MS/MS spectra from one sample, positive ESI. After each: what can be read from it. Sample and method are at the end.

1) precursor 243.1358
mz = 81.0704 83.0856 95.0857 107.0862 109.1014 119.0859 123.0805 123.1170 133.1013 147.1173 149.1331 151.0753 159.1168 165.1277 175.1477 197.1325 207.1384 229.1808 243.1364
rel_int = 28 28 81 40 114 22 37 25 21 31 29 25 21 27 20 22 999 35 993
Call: Ion formula C14H20NaO2+; adduct and structure open. This ion alone may not settle the call. It comes off at 612 s.
Assigned peaks: 243.1364 = C14H20NaO2+ (precursor) | 207.1384 = C13H19O2+ | 109.1014 = C8H13+ | 107.0862 = C8H11+ | 95.0857 = C7H11+

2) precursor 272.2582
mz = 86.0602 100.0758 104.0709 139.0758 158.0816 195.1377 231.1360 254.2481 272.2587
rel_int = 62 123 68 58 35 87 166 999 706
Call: C16H34NO2+; most likely C16H33NO2 as [M+H]+. No structure assigned. It comes off at 542 s.
Possible structures for C16H33NO2 [M+H]+ (probability): 0.11 CCCCCCCCCCCCN1CCOC(O)C1 (in silico) | 0.89 something else
Assigned peaks: 272.2587 = C16H34NO2+ (precursor) | 254.2481 = C16H32NO+ | 104.0709 = C4H10NO2+ | 100.0758 = C5H10NO+ | 86.0602 = C4H8NO+

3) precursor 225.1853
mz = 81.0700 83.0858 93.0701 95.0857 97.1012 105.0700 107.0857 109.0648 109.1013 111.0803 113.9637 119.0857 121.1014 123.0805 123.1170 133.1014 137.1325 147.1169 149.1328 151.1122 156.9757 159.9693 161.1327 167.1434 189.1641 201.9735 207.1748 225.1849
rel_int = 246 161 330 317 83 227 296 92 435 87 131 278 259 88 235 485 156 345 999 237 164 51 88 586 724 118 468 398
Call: Ion formula C14H25O2+; adduct and structure open. It comes off at 594 s.
Assigned peaks: 225.1849 = C14H25O2+ (precursor) | 207.1748 = C14H23O+ | 189.1641 = C14H21+ | 167.1434 = C11H19O+ | 161.1327 = C12H17+ | 151.1122 = C10H15O+ | 149.1328 = C11H17+ | 147.1169 = C11H15+ | 137.1325 = C10H17+ | 123.1170 = C9H15+ | 123.0805 = C8H11O+ | 121.1014 = C9H13+ | 119.0857 = C9H11+ | 111.0803 = C7H11O+ | 109.1013 = C8H13+ | 109.0648 = C7H9O+ | 107.0857 = C8H11+ | 105.0700 = C8H9+ | 97.1012 = C7H13+ | 95.0857 = C7H11+ | 93.0701 = C7H9+ | 83.0858 = C6H11+ | 81.0700 = C6H9+

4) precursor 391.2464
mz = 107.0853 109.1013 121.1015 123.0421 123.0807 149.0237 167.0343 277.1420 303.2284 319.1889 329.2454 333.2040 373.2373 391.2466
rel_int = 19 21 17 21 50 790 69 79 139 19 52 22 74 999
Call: C21H36NaO5+; most likely C21H36O5 as [M+Na]+. No structure assigned. It comes off at 590 s.
Assigned peaks: 391.2466 = C21H36NaO5+ (precursor) | 329.2454 = C20H34NaO2+ | 277.1420 = C14H22NaO4+ | 167.0343 = C8H7O4+ | 149.0237 = C8H5O3+ | 123.0807 = C8H11O+

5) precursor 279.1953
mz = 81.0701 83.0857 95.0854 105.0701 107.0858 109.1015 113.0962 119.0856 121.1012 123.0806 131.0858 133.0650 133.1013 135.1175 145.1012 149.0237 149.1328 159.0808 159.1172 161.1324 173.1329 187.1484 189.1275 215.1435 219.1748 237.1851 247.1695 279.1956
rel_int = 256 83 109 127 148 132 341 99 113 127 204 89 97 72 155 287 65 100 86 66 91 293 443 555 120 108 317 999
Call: Ion formula C17H27O3+; adduct and structure open. It comes off at 612 s.
Assigned peaks: 279.1956 = C17H27O3+ (precursor) | 247.1695 = C16H23O2+ | 237.1851 = C15H25O2+ | 219.1748 = C15H23O+ | 215.1435 = C15H19O+ | 189.1275 = C13H17O+ | 187.1484 = C14H19+ | 173.1329 = C13H17+ | 161.1324 = C12H17+ | 159.1172 = C12H15+ | 149.1328 = C11H17+ | 145.1012 = C11H13+ | 135.1175 = C10H15+ | 133.1013 = C10H13+ | 133.0650 = C9H9O+ | 131.0858 = C10H11+ | 123.0806 = C8H11O+ | 121.1012 = C9H13+ | 119.0856 = C9H11+ | 113.0962 = C7H13O+ | 109.1015 = C8H13+ | 107.0858 = C8H11+ | 105.0701 = C8H9+ | 95.0854 = C7H11+ | 83.0857 = C6H11+ | 81.0701 = C6H9+

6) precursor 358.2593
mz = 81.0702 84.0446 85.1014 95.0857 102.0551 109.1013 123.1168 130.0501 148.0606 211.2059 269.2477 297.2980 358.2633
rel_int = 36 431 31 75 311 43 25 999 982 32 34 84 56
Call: [M+H]+ of C19H35NO5; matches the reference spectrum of C(CC)CCCCCCCCCCC(=O)NC(CCC(=O)O)C(=O)O. Branching and double-bond position are not determined by this spectrum. It comes off at 614 s.
Assigned peaks: 358.2633 = C19H36NO5+ (precursor) | 211.2059 = C14H27O+ | 148.0606 = C5H10NO4+ | 130.0501 = C5H8NO3+ | 123.1168 = C9H15+ | 109.1013 = C8H13+ | 102.0551 = C4H8NO2+ | 95.0857 = C7H11+ | 85.1014 = C6H13+ | 84.0446 = C4H6NO+ | 81.0702 = C6H9+

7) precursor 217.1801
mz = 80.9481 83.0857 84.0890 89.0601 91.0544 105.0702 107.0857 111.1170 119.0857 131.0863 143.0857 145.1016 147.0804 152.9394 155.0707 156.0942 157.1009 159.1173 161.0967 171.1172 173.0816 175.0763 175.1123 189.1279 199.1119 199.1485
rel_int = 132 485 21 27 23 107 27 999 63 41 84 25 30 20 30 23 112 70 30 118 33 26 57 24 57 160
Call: C12H25O3+; most likely C12H24O3 as [M+H]+. No structure assigned. It comes off at 582 s.
Assigned peaks: 119.0857 = C9H11+ | 111.1170 = C8H15+ | 105.0702 = C8H9+ | 83.0857 = C6H11+

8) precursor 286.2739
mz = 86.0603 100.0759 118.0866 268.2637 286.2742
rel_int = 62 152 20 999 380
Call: C17H36NO2+; most likely C17H35NO2 as [M+H]+. No structure assigned. It comes off at 571 s.
Assigned peaks: 286.2742 = C17H36NO2+ (precursor) | 268.2637 = C17H34NO+ | 100.0759 = C5H10NO+ | 86.0603 = C4H8NO+

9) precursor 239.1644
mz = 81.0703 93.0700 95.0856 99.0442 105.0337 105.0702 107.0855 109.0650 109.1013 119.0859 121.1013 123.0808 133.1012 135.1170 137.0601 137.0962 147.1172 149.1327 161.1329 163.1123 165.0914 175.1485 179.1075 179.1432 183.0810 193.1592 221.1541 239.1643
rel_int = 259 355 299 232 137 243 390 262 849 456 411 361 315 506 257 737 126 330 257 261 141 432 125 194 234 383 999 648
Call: Level 3: related to the [M+H-H2O]+ ion of 5-hydroxyculmorin, CC1(C)C(O)CCC2(C)C3C(O)CC2(C)C(O)C31, with +O -CH2 (+1.9793 Da). Ion formula C14H23O3+. The scaffold is a hypothesis. It comes off at 540 s.
Assigned peaks: 239.1643 = C14H23O3+ (precursor) | 221.1541 = C14H21O2+ | 193.1592 = C13H21O+ | 179.1432 = C12H19O+ | 179.1075 = C11H15O2+ | 175.1485 = C13H19+ | 165.0914 = C10H13O2+ | 163.1123 = C11H15O+ | 161.1329 = C12H17+ | 149.1327 = C11H17+ | 147.1172 = C11H15+ | 137.0962 = C9H13O+ | 137.0601 = C8H9O2+ | 135.1170 = C10H15+ | 133.1012 = C10H13+ | 123.0808 = C8H11O+ | 121.1013 = C9H13+ | 119.0859 = C9H11+ | 109.1013 = C8H13+ | 109.0650 = C7H9O+ | 107.0855 = C8H11+ | 105.0702 = C8H9+ | 99.0442 = C5H7O2+ | 95.0856 = C7H11+ | 93.0700 = C7H9+ | 81.0703 = C6H9+

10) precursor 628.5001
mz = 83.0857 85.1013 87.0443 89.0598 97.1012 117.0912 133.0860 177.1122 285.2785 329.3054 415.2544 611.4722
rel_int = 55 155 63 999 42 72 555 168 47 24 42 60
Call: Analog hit: Polidocanol | CCCCCCCCCCCCOCCOCCOCCOCCOCCOCCOCCOCCOCCO | [M+NH4]+ | delta +28.0313 | +C2H4. So [M+NH4]+ of C32H66O10. Most simply C2H4 more (chain two carbons longer, or two methyls), position undetermined. The scaffold is a hypothesis. It comes off at 677 s.
Assigned peaks: 611.4722 = C32H67O10+ | 415.2544 = C18H39O10+ | 329.3054 = C20H41O3+ | 285.2785 = C18H37O2+ | 177.1122 = C8H17O4+ | 133.0860 = C6H13O3+ | 117.0912 = C6H13O2+ | 97.1012 = C7H13+ | 89.0598 = C4H9O2+ | 87.0443 = C4H7O2+ | 85.1013 = C6H13+ | 83.0857 = C6H11+

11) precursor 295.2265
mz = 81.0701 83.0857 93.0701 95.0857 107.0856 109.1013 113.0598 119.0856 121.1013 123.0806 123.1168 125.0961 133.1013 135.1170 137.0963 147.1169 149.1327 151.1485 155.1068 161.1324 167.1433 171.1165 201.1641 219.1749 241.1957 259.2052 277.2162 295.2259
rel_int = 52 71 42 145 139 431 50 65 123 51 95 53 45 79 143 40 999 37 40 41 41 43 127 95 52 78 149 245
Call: Ion formula C18H31O3+; adduct and structure open. It comes off at 607 s.
Assigned peaks: 295.2259 = C18H31O3+ (precursor) | 277.2162 = C18H29O2+ | 259.2052 = C18H27O+ | 241.1957 = C18H25+ | 219.1749 = C15H23O+ | 201.1641 = C15H21+ | 167.1433 = C11H19O+ | 161.1324 = C12H17+ | 149.1327 = C11H17+ | 147.1169 = C11H15+ | 137.0963 = C9H13O+ | 135.1170 = C10H15+ | 133.1013 = C10H13+ | 125.0961 = C8H13O+ | 123.1168 = C9H15+ | 123.0806 = C8H11O+ | 121.1013 = C9H13+ | 119.0856 = C9H11+ | 113.0598 = C6H9O2+ | 109.1013 = C8H13+ | 107.0856 = C8H11+ | 95.0857 = C7H11+ | 93.0701 = C7H9+ | 83.0857 = C6H11+ | 81.0701 = C6H9+

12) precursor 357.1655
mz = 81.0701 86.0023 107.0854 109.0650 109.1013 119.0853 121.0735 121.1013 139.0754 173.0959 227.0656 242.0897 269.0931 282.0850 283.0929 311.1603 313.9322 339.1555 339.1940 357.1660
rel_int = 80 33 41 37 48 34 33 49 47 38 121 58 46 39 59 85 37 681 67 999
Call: Formula only (level 4): C16H24N2O7, [M+H]+. It comes off at 530 s.
Assigned peaks: 357.1660 = C16H25N2O7+ (precursor) | 339.1555 = C16H23N2O6+ | 311.1603 = C15H23N2O5+ | 283.0929 = C12H15N2O6+ | 269.0931 = C15H13N2O3+ | 227.0656 = C9H11N2O5+ | 173.0959 = C12H13O+ | 139.0754 = C8H11O2+ | 121.1013 = C9H13+ | 119.0853 = C9H11+ | 109.1013 = C8H13+ | 109.0650 = C7H9O+ | 107.0854 = C8H11+ | 81.0701 = C6H9+

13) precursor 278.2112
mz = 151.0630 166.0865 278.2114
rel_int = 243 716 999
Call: [M+H]+ of C17H27NO2: 2-Ethylhexyl 4-(dimethylamino)benzoate, CCCCC(CC)COC(=O)c1ccc(N(C)C)cc1. Class: Benzene and substituted derivatives. It comes off at 667 s.
Possible structures for C17H27NO2 [M+H]+ (probability): 0.93 2-Ethylhexyl 4-(dimethylamino)benzoate, CCCCC(CC)COC(=O)c1ccc(N(C)C)cc1 | 0.07 something else
Assigned peaks: 278.2114 = C17H28NO2+ (precursor) | 166.0865 = C9H12NO2+ from *OC(=O)c1ccc(N(C)C)cc1 | 151.0630 = C8H9NO2+•

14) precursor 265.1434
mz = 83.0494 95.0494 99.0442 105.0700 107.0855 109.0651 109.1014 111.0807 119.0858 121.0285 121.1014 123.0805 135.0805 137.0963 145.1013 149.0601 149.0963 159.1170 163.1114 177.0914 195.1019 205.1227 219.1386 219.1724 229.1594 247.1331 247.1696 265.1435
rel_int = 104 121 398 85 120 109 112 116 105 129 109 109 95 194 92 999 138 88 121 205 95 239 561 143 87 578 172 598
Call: Ion formula C15H21O4+; adduct and structure open. It comes off at 518 s.
Assigned peaks: 265.1435 = C15H21O4+ (precursor) | 247.1331 = C15H19O3+ | 219.1386 = C14H19O2+ | 205.1227 = C13H17O2+ | 195.1019 = C11H15O3+ | 177.0914 = C11H13O2+ | 163.1114 = C11H15O+ | 159.1170 = C12H15+ | 149.0963 = C10H13O+ | 149.0601 = C9H9O2+ | 145.1013 = C11H13+ | 137.0963 = C9H13O+ | 135.0805 = C9H11O+ | 123.0805 = C8H11O+ | 121.1014 = C9H13+ | 121.0285 = C7H5O2+ | 119.0858 = C9H11+ | 111.0807 = C7H11O+ | 109.1014 = C8H13+ | 109.0651 = C7H9O+ | 107.0855 = C8H11+ | 105.0700 = C8H9+ | 99.0442 = C5H7O2+ | 95.0494 = C6H7O+ | 83.0494 = C5H7O+

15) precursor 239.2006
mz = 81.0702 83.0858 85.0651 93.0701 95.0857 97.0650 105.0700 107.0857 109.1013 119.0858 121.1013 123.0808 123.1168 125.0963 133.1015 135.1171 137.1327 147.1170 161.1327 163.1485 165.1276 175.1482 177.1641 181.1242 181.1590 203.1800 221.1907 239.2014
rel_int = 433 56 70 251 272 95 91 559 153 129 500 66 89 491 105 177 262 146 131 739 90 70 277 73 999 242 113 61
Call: Ion formula C15H27O2+; adduct and structure open. It comes off at 566 s.
Assigned peaks: 239.2014 = C15H27O2+ (precursor) | 221.1907 = C15H25O+ | 203.1800 = C15H23+ | 181.1590 = C12H21O+ | 177.1641 = C13H21+ | 175.1482 = C13H19+ | 165.1276 = C11H17O+ | 163.1485 = C12H19+ | 161.1327 = C12H17+ | 137.1327 = C10H17+ | 135.1171 = C10H15+ | 125.0963 = C8H13O+ | 123.1168 = C9H15+ | 123.0808 = C8H11O+ | 121.1013 = C9H13+ | 119.0858 = C9H11+ | 109.1013 = C8H13+ | 107.0857 = C8H11+ | 105.0700 = C8H9+ | 97.0650 = C6H9O+ | 95.0857 = C7H11+ | 93.0701 = C7H9+ | 85.0651 = C5H9O+ | 83.0858 = C6H11+ | 81.0702 = C6H9+

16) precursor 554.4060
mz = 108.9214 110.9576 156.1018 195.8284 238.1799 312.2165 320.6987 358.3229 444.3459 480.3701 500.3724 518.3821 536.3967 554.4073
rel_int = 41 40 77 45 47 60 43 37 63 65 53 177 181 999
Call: Ion formula C31H56NO7+; adduct and structure open. It comes off at 504 s.
Assigned peaks: 554.4073 = C31H56NO7+ (precursor) | 536.3967 = C31H54NO6+ | 500.3724 = C31H50NO4+ | 480.3701 = C28H50NO5+ | 358.3229 = C25H42O+• | 312.2165 = C17H30NO4+ | 238.1799 = C14H24NO2+ | 156.1018 = C8H14NO2+

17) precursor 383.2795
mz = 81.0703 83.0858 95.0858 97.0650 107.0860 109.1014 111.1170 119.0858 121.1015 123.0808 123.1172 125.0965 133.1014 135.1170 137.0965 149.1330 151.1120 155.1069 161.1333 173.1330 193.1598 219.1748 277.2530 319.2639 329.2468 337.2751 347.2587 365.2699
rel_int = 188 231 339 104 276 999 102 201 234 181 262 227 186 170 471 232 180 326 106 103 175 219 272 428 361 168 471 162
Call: C22H39O5+; most likely C22H38O5 as [M+H]+. No structure assigned. It comes off at 608 s.
Assigned peaks: 365.2699 = C22H37O4+ | 347.2587 = C22H35O3+ | 337.2751 = C21H37O3+ | 319.2639 = C21H35O2+ | 277.2530 = C19H33O+ | 219.1748 = C15H23O+ | 193.1598 = C13H21O+ | 173.1330 = C13H17+ | 161.1333 = C12H17+ | 155.1069 = C9H15O2+ | 151.1120 = C10H15O+ | 149.1330 = C11H17+ | 137.0965 = C9H13O+ | 135.1170 = C10H15+ | 133.1014 = C10H13+ | 125.0965 = C8H13O+ | 123.1172 = C9H15+ | 123.0808 = C8H11O+ | 121.1015 = C9H13+ | 119.0858 = C9H11+ | 111.1170 = C8H15+ | 109.1014 = C8H13+ | 107.0860 = C8H11+ | 97.0650 = C6H9O+ | 95.0858 = C7H11+ | 83.0858 = C6H11+ | 81.0703 = C6H9+

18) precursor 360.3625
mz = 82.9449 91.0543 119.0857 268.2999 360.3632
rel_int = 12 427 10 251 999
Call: [M]+ of C25H46N: Cetalkonium, CCCCCCCCCCCCCCCC[N+](C)(C)Cc1ccccc1, or an isomer much like it. Class: Benzene and substituted derivatives. It comes off at 734 s.
Possible structures for C25H46N [M]+ (probability): 0.97 Cetalkonium, CCCCCCCCCCCCCCCC[N+](C)(C)Cc1ccccc1 | 0.03 something else
Assigned peaks: 360.3632 = C25H46N+ (precursor) | 268.2999 = C18H38N+ | 91.0543 = C7H7+

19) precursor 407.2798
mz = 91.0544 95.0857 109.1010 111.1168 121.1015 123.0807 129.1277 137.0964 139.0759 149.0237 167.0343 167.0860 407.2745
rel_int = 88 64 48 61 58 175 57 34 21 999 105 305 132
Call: Ion formula C24H39O5+; adduct and structure open. It comes off at 658 s.
Assigned peaks: 167.0860 = C13H11+ | 167.0343 = C8H7O4+ | 149.0237 = C8H5O3+ | 129.1277 = C8H17O+ | 123.0807 = C8H11O+ | 121.1015 = C9H13+ | 111.1168 = C8H15+ | 109.1010 = C8H13+ | 95.0857 = C7H11+ | 91.0544 = C7H7+

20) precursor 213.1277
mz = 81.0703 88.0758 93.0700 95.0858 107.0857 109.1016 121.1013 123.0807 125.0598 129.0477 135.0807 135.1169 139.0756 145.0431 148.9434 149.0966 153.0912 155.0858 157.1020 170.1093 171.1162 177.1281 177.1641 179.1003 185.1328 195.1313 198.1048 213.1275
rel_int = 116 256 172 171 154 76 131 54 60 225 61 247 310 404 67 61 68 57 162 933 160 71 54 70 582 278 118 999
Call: Ion formula C15H17O+; adduct and structure open. It comes off at 556 s.
Assigned peaks: 213.1275 = C15H17O+ (precursor) | 198.1048 = C14H14O+• | 185.1328 = C14H17+ | 171.1162 = C13H15+ | 170.1093 = C13H14+• | 157.1020 = C12H13+ | 155.0858 = C12H11+ | 149.0966 = C10H13O+ | 135.0807 = C9H11O+ | 123.0807 = C8H11O+ | 121.1013 = C9H13+ | 109.1016 = C8H13+ | 107.0857 = C8H11+ | 95.0858 = C7H11+ | 93.0700 = C7H9+ | 81.0703 = C6H9+

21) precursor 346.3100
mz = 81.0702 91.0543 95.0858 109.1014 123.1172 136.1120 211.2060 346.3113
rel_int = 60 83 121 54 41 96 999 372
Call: C23H40NO+; most likely C23H40NO as [M]+. No structure assigned. It comes off at 599 s.
Possible structures for C23H40NO [M]+ (probability): 0.17 CCCCCCCCCCC(=O)CCC[N+](C)(C)Cc1ccccc1 (in silico) | 0.83 something else
Assigned peaks: 346.3113 = C23H40NO+ (precursor) | 211.2060 = C14H27O+ | 136.1120 = C9H14N+ | 123.1172 = C9H15+ | 109.1014 = C8H13+ | 95.0858 = C7H11+ | 91.0543 = C7H7+ | 81.0702 = C6H9+

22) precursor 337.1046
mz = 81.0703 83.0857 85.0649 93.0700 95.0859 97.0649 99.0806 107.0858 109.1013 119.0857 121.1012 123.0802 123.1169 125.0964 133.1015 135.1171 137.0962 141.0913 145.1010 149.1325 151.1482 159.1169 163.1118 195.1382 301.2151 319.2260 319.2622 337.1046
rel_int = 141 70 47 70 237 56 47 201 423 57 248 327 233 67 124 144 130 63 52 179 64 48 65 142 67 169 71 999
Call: C18H18NaO5+; most likely C18H18O5 as [M+Na]+. No structure assigned. It comes off at 597 s.
Assigned peaks: 337.1046 = C18H18NaO5+ (precursor) | 163.1118 = C11H15O+ | 159.1169 = C12H15+ | 145.1010 = C11H13+ | 141.0913 = C8H13O2+ | 137.0962 = C9H13O+ | 135.1171 = C10H15+ | 133.1015 = C10H13+ | 125.0964 = C8H13O+ | 123.0802 = C8H11O+ | 121.1012 = C9H13+ | 119.0857 = C9H11+ | 109.1013 = C8H13+ | 107.0858 = C8H11+ | 99.0806 = C6H11O+ | 97.0649 = C6H9O+ | 95.0859 = C7H11+ | 93.0700 = C7H9+ | 85.0649 = C5H9O+ | 83.0857 = C6H11+ | 81.0703 = C6H9+

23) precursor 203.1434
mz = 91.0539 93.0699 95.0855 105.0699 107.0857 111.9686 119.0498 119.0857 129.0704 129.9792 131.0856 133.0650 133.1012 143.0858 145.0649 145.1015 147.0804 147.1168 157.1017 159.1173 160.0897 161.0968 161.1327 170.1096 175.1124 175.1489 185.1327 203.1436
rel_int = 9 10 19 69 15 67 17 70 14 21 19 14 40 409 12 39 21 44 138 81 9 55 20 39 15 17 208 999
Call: Ion formula C14H19O+; adduct and structure open. It comes off at 613 s.
Assigned peaks: 203.1436 = C14H19O+ (precursor) | 185.1327 = C14H17+ | 175.1489 = C13H19+ | 161.1327 = C12H17+ | 161.0968 = C11H13O+ | 159.1173 = C12H15+ | 157.1017 = C12H13+ | 147.1168 = C11H15+ | 147.0804 = C10H11O+ | 145.1015 = C11H13+ | 143.0858 = C11H11+ | 133.1012 = C10H13+ | 131.0856 = C10H11+ | 119.0857 = C9H11+ | 119.0498 = C8H7O+ | 105.0699 = C8H9+ | 95.0855 = C7H11+

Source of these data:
Source: Pseudo-nitzschia multiseries
MS platform: Q-Exactive
Extract: filtered (DOM)
Material: culture dissolved organic matter
Data set: Pseudonitzschia Metabolomes
Accession: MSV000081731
